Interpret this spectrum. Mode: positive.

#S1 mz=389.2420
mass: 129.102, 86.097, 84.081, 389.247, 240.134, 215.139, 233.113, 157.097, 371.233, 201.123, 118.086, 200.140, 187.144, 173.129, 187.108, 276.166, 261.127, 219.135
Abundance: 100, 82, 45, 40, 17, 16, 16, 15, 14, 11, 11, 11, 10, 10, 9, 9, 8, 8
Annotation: Ion C17H33N4O6+, likely [M+H]+ of C17H32N4O6; structure open. Estimated probability 0.97. Retention time: 1.7 min.
Peak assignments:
  m/z 84.081 C5H10N+
  m/z 86.097 C5H12N+
  m/z 118.086 C5H12NO2+
  m/z 129.102 C6H13N2O+
  m/z 157.097 C7H13N2O2+
  m/z 173.129 C8H17N2O2+
  m/z 187.108 C8H15N2O3+
  m/z 187.144 C9H19N2O2+
  m/z 200.140 C9H18N3O2+
  m/z 201.123 C9H17N2O3+
  m/z 215.139 C10H19N2O3+
  m/z 219.135 C9H19N2O4+
  m/z 233.113 C9H17N2O5+
  m/z 240.134 C11H18N3O3+

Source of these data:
Organism or sample type: Bacillus subtilis
Acquired on: Q Exactive
Study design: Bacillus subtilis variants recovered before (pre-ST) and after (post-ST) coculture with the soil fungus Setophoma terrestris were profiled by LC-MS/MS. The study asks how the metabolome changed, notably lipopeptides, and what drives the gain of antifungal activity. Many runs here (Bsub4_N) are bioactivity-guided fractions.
Project: Bacillus-Fungus interaction IV
